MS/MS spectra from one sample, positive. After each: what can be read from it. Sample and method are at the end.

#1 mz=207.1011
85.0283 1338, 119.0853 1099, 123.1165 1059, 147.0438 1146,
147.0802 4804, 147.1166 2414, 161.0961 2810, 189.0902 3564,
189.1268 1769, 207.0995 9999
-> Unassigned. Eluted at 9.2 min.

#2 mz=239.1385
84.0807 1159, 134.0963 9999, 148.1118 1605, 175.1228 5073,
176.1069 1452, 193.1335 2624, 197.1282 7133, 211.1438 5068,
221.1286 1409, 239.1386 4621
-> Ion C12H19N2O3+, likely [M+H]+ of C12H18N2O3; structure open. Class: Carboxylic acids and derivatives. Eluted at 9.2 min.
Peak assignments: 84.0807 C5H10N+; 134.0963 C9H12N+; 148.1118 C10H14N+; 175.1228 C11H15N2+; 176.1069 C11H14NO+; 193.1335 C11H17N2O+; 197.1282 C10H17N2O2+; 211.1438 C11H19N2O2+; 221.1286 C12H17N2O2+; 239.1386 precursor
Chance of each structure for C12H18N2O3 [M+H]+: CC(=O)NC(CCCCn1cccc1)C(=O)O (in silico), p=0.13; CC(=O)c1cccn1CCCCC(N)C(=O)O (in silico), p=0.06; none of these, p=0.81

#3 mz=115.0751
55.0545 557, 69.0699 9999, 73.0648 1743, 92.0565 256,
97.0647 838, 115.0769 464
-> Ion C6H11O2+, likely [M+H]+ of C6H10O2; structure open. Eluted at 9.3 min.
Peak assignments: 55.0545 C4H7+; 69.0699 C5H9+; 73.0648 C4H9O+; 97.0647 C6H9O+

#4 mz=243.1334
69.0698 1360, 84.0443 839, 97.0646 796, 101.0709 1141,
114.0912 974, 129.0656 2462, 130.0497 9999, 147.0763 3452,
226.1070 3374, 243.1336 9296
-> Ion C11H19N2O4+, likely [M+H]+ of C11H18N2O4; structure open. Eluted at 9.2 min.
Peak assignments: 69.0698 C5H9+; 84.0443 C4H6NO+; 97.0646 C6H9O+; 101.0709 C4H9N2O+; 114.0912 C6H12NO+; 129.0656 C5H9N2O2+; 130.0497 C5H8NO3+; 147.0763 C5H11N2O3+; 226.1070 C11H16NO4+; 243.1336 precursor

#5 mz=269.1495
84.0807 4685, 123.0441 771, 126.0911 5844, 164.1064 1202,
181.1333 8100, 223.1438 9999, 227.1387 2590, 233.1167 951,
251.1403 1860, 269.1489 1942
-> Ion C13H21N2O4+, likely [M+H]+ of C13H20N2O4; structure open. Eluted at 9.2 min.
Peak assignments: 84.0807 C5H10N+; 123.0441 C7H7O2+; 126.0911 C7H12NO+; 164.1064 C10H14NO+; 181.1333 C10H17N2O+; 223.1438 C12H19N2O2+; 227.1387 C11H19N2O3+; 269.1489 precursor
Chance of each structure for C13H20N2O4 [M+H]+: C#CCCC(=O)NCCCCC(NC(C)=O)C(=O)O (in silico), p=0.15; CC(=O)NC(CCCCNCc1ccco1)C(=O)O, p=0.04; none of these, p=0.81

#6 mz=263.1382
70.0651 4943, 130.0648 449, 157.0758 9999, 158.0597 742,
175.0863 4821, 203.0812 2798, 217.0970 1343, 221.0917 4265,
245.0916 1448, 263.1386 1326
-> Best ion formula, uncertain: C14H19N2O3+. Eluted at 9.2 min.
Peak assignments: 70.0651 C4H8N+; 130.0648 C9H8N+; 157.0758 C10H9N2+; 158.0597 C10H8NO+; 175.0863 C10H11N2O+; 203.0812 C11H11N2O2+; 217.0970 C12H13N2O2+; 221.0917 C11H13N2O3+; 263.1386 precursor

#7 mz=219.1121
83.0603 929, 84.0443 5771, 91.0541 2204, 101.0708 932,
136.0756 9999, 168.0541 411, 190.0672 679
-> Ion C12H15N2O2+, likely [M+H]+ of C12H14N2O2; structure open. Eluted at 9.2 min.
Peak assignments: 83.0603 C4H7N2+; 84.0443 C4H6NO+; 91.0541 C7H7+; 101.0708 C4H9N2O+; 136.0756 C8H10NO+

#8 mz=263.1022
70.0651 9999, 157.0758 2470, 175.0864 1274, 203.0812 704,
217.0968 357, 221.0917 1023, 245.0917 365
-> Ion C13H15N2O4+, likely [M+H]+ of C13H14N2O4; structure open. Eluted at 9.2 min.
Peak assignments: 70.0651 C4H8N+; 157.0758 C10H9N2+; 175.0864 C10H11N2O+; 203.0812 C11H11N2O2+; 221.0917 C11H13N2O3+

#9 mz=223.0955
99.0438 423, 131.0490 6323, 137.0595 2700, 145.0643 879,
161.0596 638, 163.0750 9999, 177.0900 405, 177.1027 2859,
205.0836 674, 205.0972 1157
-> The ion is C12H15O4+. May be an in-source fragment. Eluted at 9.3 min.
Peak assignments: 99.0438 C5H7O2+; 131.0490 C9H7O+; 137.0595 C8H9O2+; 145.0643 C10H9O+; 161.0596 C10H9O2+; 163.0750 C10H11O2+; 177.0900 C11H13O2+

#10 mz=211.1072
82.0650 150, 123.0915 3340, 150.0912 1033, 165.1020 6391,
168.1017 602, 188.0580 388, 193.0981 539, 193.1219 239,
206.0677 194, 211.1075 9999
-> Ion C10H15N2O3+, likely [M+H]+ of C10H14N2O3; structure open. Eluted at 9.3 min.
Peak assignments: 123.0915 C7H11N2+; 150.0912 C9H12NO+; 165.1020 C9H13N2O+; 168.1017 C9H14NO2+; 211.1075 precursor

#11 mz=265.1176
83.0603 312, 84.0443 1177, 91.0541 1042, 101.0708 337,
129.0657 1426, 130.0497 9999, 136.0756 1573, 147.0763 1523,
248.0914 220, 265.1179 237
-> Neutral formula C13H16N2O4 ([M+H]+); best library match Phenylacetylglutamine, SMILES N=C(O)CCC(N=C(O)Cc1ccccc1)C(=O)O. Eluted at 9.2 min.
Peak assignments: 83.0603 C4H7N2+; 84.0443 C4H6NO+; 91.0541 C7H7+ benzyl/tropylium; 101.0708 C4H9N2O+; 129.0657 C5H9N2O2+; 130.0497 C5H8NO3+ from *C(CCC(=N)O)C(=O)O; 136.0756 C8H10NO+ from *N=C(O)Cc1ccccc1; 147.0763 C5H11N2O3+; 248.0914 C13H14NO4+; 265.1179 precursor

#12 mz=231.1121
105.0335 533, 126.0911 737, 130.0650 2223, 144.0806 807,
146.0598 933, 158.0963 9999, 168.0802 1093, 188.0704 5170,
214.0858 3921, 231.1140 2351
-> Neutral formula C13H14N2O2 ([M+H]+); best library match Tetrahydroharman-3-carboxylic acid, SMILES CC1NC(C(=O)O)Cc2c1[nH]c1ccccc21. Eluted at 9.3 min.
Peak assignments: 130.0650 C9H8N+ indolylmethyl (quinolinium); 144.0806 C10H10N+; 146.0598 C9H8NO+; 158.0963 C11H12N+; 168.0802 C12H10N+; 188.0704 C11H10NO2+; 214.0858 C13H12NO2+; 231.1140 precursor

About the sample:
Source: Homo sapiens
Run details: method: LC-MS/MS positive, data-dependent MS2 setting IE2; treatment: nonsmokers; material: urine
Project: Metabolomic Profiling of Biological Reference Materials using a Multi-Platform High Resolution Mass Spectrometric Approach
Tags: Metabolomics, Biofluid
